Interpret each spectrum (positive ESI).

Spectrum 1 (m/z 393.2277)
79.0545(571) C6H7+; 91.0544(784) C7H7+; 93.0700(670) C7H9+; 105.0700(733) C8H9+; 107.0856(552) C8H11+; 119.0857(682) C9H11+; 131.0857(974) C10H11+; 143.0857(705) C11H11+; 145.1013(1000); 157.1014(641) C12H13+; 183.1170(574) C14H15+; 189.0910(571) C12H13O2+; 229.1228(547) C15H17O2+; 297.1853(625) C20H25O2+ (loss of C2H8O4)
Call: Ion formula C22H33O6+; adduct and structure open. (p = 1.00). Elutes at 398 s.

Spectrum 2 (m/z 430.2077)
85.0650(475) C5H9O+; 289.1442(362) C17H21O4+; 317.1386(513) C18H21O5+; 331.1544(449) C19H23O5+ (loss of CH9NO4); 335.1494(556) C18H23O6+ (loss of C2H9NO3); 345.1333(332) C19H21O6+ (loss of CH11NO3); 349.1649(581) C19H25O6+ (loss of CH7NO3); 353.1601(356) C18H25O7+ (loss of C2H7NO2); 363.1441(513) C19H23O7+ (loss of CH9NO2); 367.1761(439) C19H27O7+ (loss of CH5NO2); 377.1596(735) C20H25O7+ (loss of 2 H2O + NH3); 377.1982(338); 381.1543(464) C19H25O8+ (loss of CH7NO); 395.1704(1000) C20H27O8+ (loss of H2O + NH3)
Call: Likely formula C20H28O9 ([M+NH4]+, ion C20H32NO9+). (p = 0.98). Elutes at 390 s.

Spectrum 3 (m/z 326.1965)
105.0700(301) C8H9+; 131.0856(292) C10H11+; 145.1014(421); 163.1119(351) C11H15O+; 185.1326(261) C14H17+; 209.1330(229) C16H17+; 227.1433(542) C16H19O+ (loss of CH9NO4); 245.1541(640) C16H21O2+ (loss of CH7NO3); 255.1383(682) C17H19O2+ (loss of H9NO3); 273.1487(1000) C17H21O3+ (loss of 2 H2O + NH3); 291.1234(314); 291.1595(669) C17H23O4+ (loss of H2O + NH3); 309.1337(477); 309.1701(735) C17H25O5+ (loss of NH3)
Call: Likely formula C17H24O5 ([M+NH4]+, ion C17H28NO5+). (p = 0.97). Elutes at 382 s.

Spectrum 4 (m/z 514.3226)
81.0702(146) C6H9+; 87.0443(135) C4H7O2+; 89.0599(772) C4H9O2+; 99.0442(1000) C5H7O2+; 99.0806(261) C6H11O+; 114.0915(135); 133.0861(621) C6H13O3+; 143.1069(104) C8H15O2+; 177.1124(118) C8H17O4+; 242.1754(77) C13H24NO3+; 303.1812(153); 347.2076(92); 355.2594(77); 497.2971(136) C23H45O11+ (loss of NH3)
Call: Likely formula C23H44O11 ([M+NH4]+, ion C23H48NO11+). (p = 0.94). Elutes at 393 s.

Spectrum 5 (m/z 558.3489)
81.0702(128) C6H9+; 87.0443(140) C4H7O2+; 89.0599(818) C4H9O2+; 99.0442(1000) C5H7O2+; 99.0806(254) C6H11O+; 117.0548(58) C5H9O3+; 133.0861(601) C6H13O3+; 143.1069(90) C8H15O2+; 177.1124(145) C8H17O4+; 187.1330(54) C10H19O3+; 303.1809(101) C15H27O6+; 347.2071(89); 391.2332(44); 541.3224(95) C25H49O12+ (loss of NH3)
Call: Likely formula C25H48O12 ([M+NH4]+, ion C25H52NO12+). (p = 0.99). Elutes at 400 s.

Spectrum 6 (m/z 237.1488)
93.0700(42) C7H9+; 107.0856(42) C8H11+; 109.0650(46) C7H9O+; 121.0649(61) C8H9O+; 131.0857(51) C10H11+; 135.0806(60) C9H11O+; 137.0599(49) C8H9O2+; 159.1171(246) C12H15+ (loss of C2H6O3); 163.0755(84) C10H11O2+ (loss of C4H10O); 173.1327(43) C13H17+ (loss of CH2O2 + H2O); 177.1275(96) C12H17O+ (loss of C2H4O2); 181.0861(138) C10H13O3+ (loss of C4H8); 219.1381(127) C14H19O2+ (loss of H2O); 237.1487(1000) C14H21O3+ precursor
Call: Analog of Eremofortin B (C=C(C)C1CC2(C)C(=CC1=O)C1OC1C(O)C2C); mass difference -12.0000, -C. 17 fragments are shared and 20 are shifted. Ion C14H21O3+, neutral C14H20O3. The formula is firmer than the structure. Elutes at 399 s.

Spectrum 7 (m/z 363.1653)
81.0701(95) C6H9+; 87.0442(1000) C4H7O2+; 105.0548(202) C4H9O3+; 107.0856(54) C8H11+; 155.0705(455) C8H11O3+; 157.1013(56) C12H13+; 171.1170(52) C13H15+; 173.0815(239) C8H13O4+; 191.0917(159) C8H15O5+; 285.1496(60); 299.1651(93); 317.1759(67); 327.1604(81); 345.1716(120)
Call: Likely formula C16H26O9 ([M+H]+, ion C16H27O9+). Likely class: Carboxylic acids and derivatives. (p = 0.97). Elutes at 377 s.
Chance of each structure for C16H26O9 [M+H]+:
  CC(O)CC(=O)OC(C)CC(=O)OC(C)CC(=O)OC(C)CC(=O)O (0.50)
  none of these (0.50)

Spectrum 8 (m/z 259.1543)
79.0545(102) C6H7+; 81.0702(84) C6H9+; 83.0858(167) C6H11+; 93.0701(101) C7H9+; 97.1013(722) C7H13+; 107.0857(298) C8H11+; 125.0963(1000) C8H13O+; 135.0806(194) C9H11O+; 153.0912(163) C9H13O2+; 157.1224(57) C9H17O2+; 171.1017(169) C9H15O3+ (loss of C4H8O2); 189.1124(352) C9H17O4+ (loss of C4H6O); 203.1279(381) C10H19O4+ (loss of C3H4O); 259.1541(415) C13H23O5+ precursor
Call: Ion formula C13H23O5+; adduct and structure open. (p = 1.00). Elutes at 391 s.

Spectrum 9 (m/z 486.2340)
95.0493(506) C6H7O+; 99.0443(474) C5H7O2+; 107.0858(477) C8H11+; 109.0651(595) C7H9O+; 119.0858(468) C9H11+; 123.0805(466) C8H11O+; 373.1654(643) C21H25O6+; 387.1800(606) C22H27O6+ (loss of CH9NO4); 391.1789(497); 405.1945(708); 415.1698(536); 419.1717(496) C22H27O8+ (loss of CH9NO2); 433.1849(1000) C23H29O8+ (loss of 2 H2O + NH3); 451.2022(939)
Call: Likely formula C23H32O10 ([M+NH4]+, ion C23H36NO10+). (p = 0.95). Elutes at 392 s.

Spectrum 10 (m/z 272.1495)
81.0701(102) C6H9+; 85.0286(233) C4H5O2+; 85.0650(135) C5H9O+; 95.0857(361) C7H11+; 99.0442(154) C5H7O2+; 101.0235(203) C4H5O3+; 105.0701(187) C8H9+; 109.0650(348) C7H9O+; 123.0806(527) C8H11O+; 133.0650(136) C9H9O+; 151.0756(1000) C9H11O2+; 169.0862(312) C9H13O3+; 237.1125(160) C13H17O4+ (loss of H2O + NH3); 255.1231(327) C13H19O5+ (loss of NH3)
Call: Likely formula C13H18O5 ([M+NH4]+, ion C13H22NO5+). (p = 0.99). Elutes at 394 s.

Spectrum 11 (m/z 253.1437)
93.0700(127) C7H9+; 97.0649(267) C6H9O+; 107.0856(184) C8H11+; 111.0805(111) C7H11O+; 123.0805(181) C8H11O+; 151.0756(185) C9H11O2+; 151.1119(135) C10H15O+; 175.1120(152) C12H15O+ (loss of C2H6O3); 189.1275(219) C13H17O+ (loss of CH2O2 + H2O); 193.1225(290) C12H17O2+ (loss of C2H4O2); 207.1382(842) C13H19O2+ (loss of CH2O2); 217.1227(461) C14H17O2+ (loss of 2 H2O); 235.1331(1000) C14H19O3+ (loss of H2O); 253.1434(649) C14H21O4+ precursor
Call: Likely formula C14H20O4 ([M+H]+, ion C14H21O4+). (p = 0.98). Elutes at 368 s.

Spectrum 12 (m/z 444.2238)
89.0599(904) C4H9O2+; 103.0391(505) C4H7O3+; 133.0861(613) C6H13O3+; 331.1547(667) C19H23O5+; 345.1704(626) C20H25O5+ (loss of CH9NO4); 349.1654(566) C19H25O6+ (loss of C2H9NO3); 359.1497(525) C20H23O6+ (loss of CH11NO3); 363.1432(581) C19H23O7+ (loss of C2H11NO2); 363.1812(739) C20H27O6+ (loss of CH7NO3); 373.1645(577) C21H25O6+ (loss of H9NO3); 377.1606(529) C20H25O7+ (loss of CH9NO2); 391.1758(1000) C21H27O7+ (loss of 2 H2O + NH3); 409.1483(853); 409.1870(987) C21H29O8+ (loss of H2O + NH3)
Call: Likely formula C21H30O9 ([M+NH4]+, ion C21H34NO9+). (p = 0.95). Elutes at 372 s.

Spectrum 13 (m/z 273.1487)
95.0856(125) C7H11+; 105.0700(183) C8H9+; 119.0857(141) C9H11+; 131.0857(132) C10H11+; 143.0857(149) C11H11+; 145.1014(226); 152.0789(166); 157.1015(157) C12H13+; 169.1014(141) C13H13+; 209.1332(149) C16H17+ (loss of CH2O2 + H2O); 227.1437(250) C16H19O+ (loss of CH2O2); 245.1537(152) C16H21O2+ (loss of CO); 255.1386(355) C17H19O2+ (loss of H2O); 273.1488(1000) C17H21O3+ precursor
Call: Ion formula C17H21O3+; adduct and structure open. (p = 1.00). Elutes at 393 s.

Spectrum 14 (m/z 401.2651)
100.1122(313) C6H14N+; 111.0441(118) C6H7O2+; 128.0707(107) C6H10NO2+; 140.0708(49) C7H10NO2+; 182.1542(254) C11H20NO+; 209.1652(34); 210.1491(1000) C12H20NO2+; 227.1757(70) C12H23N2O2+; 228.1599(126) C12H22NO3+; 242.1754(285) C13H24NO3+; 259.2020(121) C13H27N2O3+; 337.2126(201) C18H29N2O4+ (loss of C2H8O2); 369.2390(285) C19H33N2O5+ (loss of CH4O); 401.2653(158) C20H37N2O6+ precursor
Call: Likely formula C20H36N2O6 ([M+H]+, ion C20H37N2O6+). Likely class: Fatty Acyls. (p = 1.00). Elutes at 382 s.
Chance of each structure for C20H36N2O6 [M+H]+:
  COC(=O)CCCCC(=O)NCCCCCCNC(=O)CCCCC(=O)OC (0.24)
  O=C(O)CCCCCC(=O)NCCCCCCNC(=O)CCCCCC(=O)O (0.03)
  none of these (0.73)

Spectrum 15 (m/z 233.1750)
81.0701(896) C6H9+; 97.0650(419) C6H9O+; 99.0806(598) C6H11O+; 105.0700(287) C8H9+; 115.0755(1000) C6H11O2+; 131.0857(336) C10H11+; 145.1014(593); 157.1225(634) C9H17O2+ (loss of C3H8O2); 159.0807(311); 159.1171(501); 173.0963(655); 173.1323(394); 187.1120(496); 215.1063(387)
Call: Ion formula C12H25O4+; adduct and structure open. (p = 0.99). Elutes at 386 s.

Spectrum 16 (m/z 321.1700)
107.0856(381) C8H11+; 119.0857(379) C9H11+; 145.1015(413); 157.1014(440) C12H13+; 159.1172(373) C12H15+; 197.1327(366) C15H17+; 215.1433(375) C15H19O+; 243.1385(731) C16H19O2+ (loss of C2H6O3); 257.1541(561) C17H21O2+ (loss of CH2O2 + H2O); 261.1490(396) C16H21O3+ (loss of C2H4O2); 275.1647(492) C17H23O3+ (loss of CH2O2); 285.1490(478) C18H21O3+ (loss of 2 H2O); 303.1597(880) C18H23O4+ (loss of H2O); 321.1703(1000) C18H25O5+ precursor
Call: Ion formula C18H25O5+; adduct and structure open. (p = 1.00). Elutes at 401 s.

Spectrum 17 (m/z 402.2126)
135.0806(490) C9H11O+; 289.1435(493) C17H21O4+; 303.1593(489) C18H23O4+ (loss of CH9NO4); 307.1541(482) C17H23O5+ (loss of C2H9NO3); 317.1385(389) C18H21O5+ (loss of CH11NO3); 321.1337(349) C17H21O6+ (loss of C2H11NO2); 321.1699(636) C18H25O5+ (loss of CH7NO3); 331.1539(423) C19H23O5+ (loss of H9NO3); 335.1492(509) C18H23O6+ (loss of CH9NO2); 339.1801(402) C18H27O6+ (loss of CH5NO2); 349.1648(851) C19H25O6+ (loss of 2 H2O + NH3); 353.1596(355) C18H25O7+ (loss of CH7NO); 367.1379(415); 367.1756(1000) C19H27O7+ (loss of H2O + NH3)
Call: Likely formula C19H28O8 ([M+NH4]+, ion C19H32NO8+). (p = 0.98). Elutes at 388 s.

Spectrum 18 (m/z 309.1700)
101.0598(458) C5H9O2+; 133.1012(479) C10H13+; 145.1013(904); 159.1170(610) C12H15+; 185.1326(665) C14H17+; 191.1067(442) C12H15O2+; 217.0862(719); 227.1432(732) C16H19O+ (loss of CH6O4); 231.1019(623) C14H15O3+ (loss of C3H10O2); 245.1538(705) C16H21O2+ (loss of CH2O2 + H2O); 249.1122(490) C14H17O4+ (loss of C3H8O); 255.1382(621) C17H19O2+ (loss of 3 H2O); 273.1487(1000) C17H21O3+ (loss of 2 H2O); 291.1594(664) C17H23O4+ (loss of H2O)
Call: Ion formula C17H25O5+; adduct and structure open. (p = 1.00). Elutes at 391 s.

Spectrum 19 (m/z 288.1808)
96.0808(298) C6H10N+; 111.0441(92) C6H7O2+; 114.0914(1000) C6H12NO+; 115.0753(53) C6H11O2+; 129.0547(45) C6H9O3+; 129.0910(204) C7H13O2+; 146.1176(119) C7H16NO2+; 178.1227(74) C11H16NO+; 180.1384(40) C11H18NO+; 206.1177(242) C12H16NO2+ (loss of C2H10O3); 224.1283(367) C12H18NO3+ (loss of C2H8O2); 228.1597(182) C12H22NO3+ (loss of C2H4O2); 256.1545(341) C13H22NO4+ (loss of CH4O); 288.1804(102) C14H26NO5+ precursor
Call: Ion formula C14H26NO5+; adduct and structure open. Likely class: Fatty Acyls. (p = 1.00). Elutes at 370 s.

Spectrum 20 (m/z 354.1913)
231.1382(210) C15H19O2+; 245.1540(233) C16H21O2+; 255.1385(212) C17H19O2+ (loss of CH9NO4); 259.1334(204) C16H19O3+ (loss of C2H9NO3); 273.1489(473) C17H21O3+ (loss of CH7NO3); 291.1234(171) C16H19O5+ (loss of C2H9NO); 291.1595(432) C17H23O4+ (loss of CH5NO2); 301.1440(470) C18H21O4+ (loss of 2 H2O + NH3); 319.1183(197); 319.1544(1000) C18H23O5+ (loss of H2O + NH3); 319.1908(145); 337.1282(233); 337.1652(905) C18H25O6+ (loss of NH3); 354.1922(199) C18H28NO6+ precursor
Call: Ion formula C18H28NO6+; adduct and structure open. (p = 1.00). Elutes at 374 s.

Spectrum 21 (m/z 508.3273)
81.0701(27) C6H9+; 93.0700(40) C7H9+; 109.0649(23); 110.0965(679) C7H12N+; 416.3164(49) C26H42NO3+ (loss of C2H4O4); 434.3271(114) C26H44NO4+ (loss of C2H2O3); 454.2961(21); 472.3064(158) C28H42NO5+ (loss of 2 H2O); 490.3171(560) C28H44NO6+ (loss of H2O); 508.3274(1000) C28H46NO7+ precursor
Call: Ion formula C28H46NO7+; adduct and structure open. (p = 1.00). Elutes at 373 s.

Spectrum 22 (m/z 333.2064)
131.0856(299) C10H11+; 143.0856(323) C11H11+; 145.1013(345); 183.1170(1000) C14H15+; 195.1171(305); 197.1327(322) C15H17+; 201.1275(414) C14H17O+; 213.1277(559) C15H17O+; 227.1436(444) C16H19O+; 267.1746(354) C19H23O+ (loss of CH6O3); 297.1852(523) C20H25O2+ (loss of 2 H2O); 315.1596(313); 315.1961(801) C20H27O3+ (loss of H2O); 333.2075(504) C20H29O4+ precursor
Call: Ion formula C20H29O4+; adduct and structure open. (p = 1.00). Elutes at 398 s.

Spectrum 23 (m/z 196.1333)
150.0914(103) C9H12NO+ (loss of C2H6O); 150.1277(36); 178.1227(1000) C11H16NO+ (loss of H2O); 196.1333(924) C11H18NO2+ precursor
Call: Ion formula C11H18NO2+; adduct and structure open. (p = 1.00). Elutes at 366 s.

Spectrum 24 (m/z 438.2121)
297.1491(238) C19H21O3+; 311.1648(240) C20H23O3+; 315.1597(207) C19H23O4+; 329.1754(239) C20H25O4+; 339.1596(316) C21H23O4+ (loss of CH9NO4); 343.1548(276) C20H23O5+ (loss of C2H9NO3); 357.1705(527) C21H25O5+ (loss of CH7NO3); 375.1813(355) C21H27O6+ (loss of CH5NO2); 385.1649(538) C22H25O6+ (loss of 2 H2O + NH3); 385.2040(203); 403.1760(1000) C22H27O7+ (loss of H2O + NH3); 421.1438(189); 421.1867(640) C22H29O8+ (loss of NH3); 438.2131(217) C22H32NO8+ precursor
Call: Likely formula C22H28O8 ([M+NH4]+, ion C22H32NO8+). (p = 0.98). Elutes at 378 s.

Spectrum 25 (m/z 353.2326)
95.0856(571) C7H11+; 107.0856(624) C8H11+; 109.1013(571) C8H13+; 119.0856(571) C9H11+; 127.1118(612) C8H15O+; 133.1013(646) C10H13+; 145.1013(828); 157.1014(569) C12H13+; 159.1170(633) C12H15+; 185.1326(909) C14H17+; 187.1482(519) C14H19+; 271.2054(465) C19H27O+ (loss of CH6O4); 299.2005(1000) C20H27O2+ (loss of 3 H2O); 317.2109(730) C20H29O3+ (loss of 2 H2O)
Call: Ion formula C20H33O5+; adduct and structure open. (p = 1.00). Elutes at 393 s.

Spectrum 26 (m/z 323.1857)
151.0757(217) C9H11O2+; 157.1016(101) C12H13+; 173.1328(120) C13H17+; 175.1120(121) C12H15O+; 189.1277(118) C13H17O+; 207.1381(109) C13H19O2+; 217.1227(140) C14H17O2+; 235.1333(1000) C14H19O3+ (loss of C4H8O2); 245.1177(106) C15H17O3+ (loss of C3H10O2); 259.1335(115) C16H19O3+ (loss of C2H8O2); 287.1647(117) C18H23O3+ (loss of 2 H2O); 305.1391(175); 305.1754(210) C18H25O4+ (loss of H2O); 323.1860(583) C18H27O5+ precursor
Call: Ion formula C18H27O5+; adduct and structure open. (p = 1.00). Elutes at 380 s.

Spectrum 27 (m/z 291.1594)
105.0700(174) C8H9+; 122.0602(585); 131.0857(165) C10H11+; 138.0915(735); 145.1014(270); 157.1014(219) C12H13+; 159.1171(163) C12H15+; 171.1170(178) C13H15+; 227.1434(241) C16H19O+ (loss of CH2O2 + H2O); 231.1378(164) C15H19O2+ (loss of C2H4O2); 245.1540(812) C16H21O2+ (loss of CH2O2); 255.1383(327) C17H19O2+ (loss of 2 H2O); 273.1489(1000) C17H21O3+ (loss of H2O); 291.1599(283) C17H23O4+ precursor
Call: Ion formula C17H23O4+; adduct and structure open. (p = 1.00). Elutes at 397 s.

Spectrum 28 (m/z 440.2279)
313.1805(320) C20H25O3+; 327.1597(382) C20H23O4+; 341.1754(524) C21H25O4+ (loss of CH9NO4); 345.1706(355) C20H25O5+ (loss of C2H9NO3); 359.1487(359) C20H23O6+ (loss of C2H11NO2); 359.1863(587) C21H27O5+ (loss of CH7NO3); 369.1699(371) C22H25O5+ (loss of H9NO3); 377.1594(391) C20H25O7+ (loss of C2H9NO); 377.1974(336) C21H29O6+ (loss of CH5NO2); 387.1808(809) C22H27O6+ (loss of 2 H2O + NH3); 405.1530(559); 405.1919(1000) C22H29O7+ (loss of H2O + NH3); 423.1629(396); 423.2039(448)
Call: Likely formula C22H30O8 ([M+NH4]+, ion C22H34NO8+). (p = 0.96). Elutes at 400 s.

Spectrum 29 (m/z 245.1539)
93.0700(84) C7H9+; 105.0701(102) C8H9+; 107.0857(114) C8H11+; 119.0857(82) C9H11+; 131.0857(84) C10H11+; 143.0858(113) C11H11+; 145.1014(129); 157.1015(144) C12H13+ (loss of C4H8O2); 159.1172(87) C12H15+ (loss of C4H6O2); 171.1168(102) C13H15+ (loss of C3H6O2); 185.0963(76) C13H13O+ (loss of C3H8O); 185.1328(99) C14H17+ (loss of C2H4O2); 199.1485(109) C15H19+ (loss of CH2O2); 245.1541(1000) C16H21O2+ precursor
Call: Ion formula C16H21O2+; adduct and structure open. (p = 1.00) Co-elutes with scan 27, which gives this ion as a fragment: possibly formed in the source. Elutes at 395 s.

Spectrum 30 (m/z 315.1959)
105.0701(263) C8H9+; 107.0857(270) C8H11+; 109.1013(302) C8H13+; 119.0857(267) C9H11+; 131.0858(257) C10H11+; 143.0857(301) C11H11+; 145.1014(387); 157.1015(276) C12H13+; 183.1170(496) C14H15+; 213.1280(292) C15H17O+; 227.1436(250) C16H19O+ (loss of C4H8O2); 229.1226(385) C15H17O2+ (loss of C5H10O); 297.1854(627) C20H25O2+ (loss of H2O); 315.1969(1000) C20H27O3+ precursor
Call: Ion formula C20H27O3+; adduct and structure open. (p = 1.00). Elutes at 398 s.

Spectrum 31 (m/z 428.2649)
127.1118(765) C8H15O+; 131.0856(293) C10H11+; 143.0857(326) C11H11+; 145.1013(488); 157.1014(312) C12H13+; 175.0756(309) C11H11O2+; 183.1170(359) C14H15+; 189.0911(459) C12H13O2+; 227.1432(359) C16H19O+; 229.1227(424) C15H17O2+; 269.1902(394) C19H25O+; 287.2005(321) C19H27O2+; 297.1851(1000) C20H25O2+; 315.1955(953) C20H27O3+
Call: Likely formula C22H34O7 ([M+NH4]+, ion C22H38NO7+). (p = 0.96). Elutes at 401 s.

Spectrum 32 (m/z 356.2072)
243.1385(280) C16H19O2+; 257.1541(234) C17H21O2+ (loss of CH9NO4); 261.1126(214) C15H17O4+ (loss of C3H13NO2); 271.1333(242) C17H19O3+ (loss of CH11NO3); 275.1284(263) C16H19O4+ (loss of C2H11NO2); 275.1644(388) C17H23O3+ (loss of CH7NO3); 289.1440(239) C17H21O4+ (loss of CH9NO2); 293.1389(399) C16H21O5+ (loss of C2H9NO); 293.1750(205) C17H25O4+ (loss of CH5NO2); 303.1595(586) C18H23O4+ (loss of 2 H2O + NH3); 321.1337(548); 321.1702(1000) C18H25O5+ (loss of H2O + NH3); 339.1440(481); 339.1809(422) C18H27O6+ (loss of NH3)
Call: Likely formula C18H26O6 ([M+NH4]+, ion C18H30NO6+). (p = 0.92). Elutes at 381 s.

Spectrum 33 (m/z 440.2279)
99.0441(444) C5H7O2+; 313.1437(391) C19H21O4+; 341.1755(551) C21H25O4+ (loss of CH9NO4); 345.1334(369) C19H21O6+ (loss of C3H13NO2); 359.1489(615) C20H23O6+ (loss of C2H11NO2); 359.1865(593) C21H27O5+ (loss of CH7NO3); 369.1698(382) C22H25O5+ (loss of H9NO3); 377.1596(578) C20H25O7+ (loss of C2H9NO); 387.1425(463); 387.1809(845) C22H27O6+ (loss of 2 H2O + NH3); 405.1537(987); 405.1922(1000) C22H29O7+ (loss of H2O + NH3); 423.1650(708); 423.2064(395)
Call: Likely formula C22H30O8 ([M+NH4]+, ion C22H34NO8+). (p = 0.94). Elutes at 369 s.

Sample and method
Source given for the study: environmental samples
Mass spectrometer: Q Exactive
Study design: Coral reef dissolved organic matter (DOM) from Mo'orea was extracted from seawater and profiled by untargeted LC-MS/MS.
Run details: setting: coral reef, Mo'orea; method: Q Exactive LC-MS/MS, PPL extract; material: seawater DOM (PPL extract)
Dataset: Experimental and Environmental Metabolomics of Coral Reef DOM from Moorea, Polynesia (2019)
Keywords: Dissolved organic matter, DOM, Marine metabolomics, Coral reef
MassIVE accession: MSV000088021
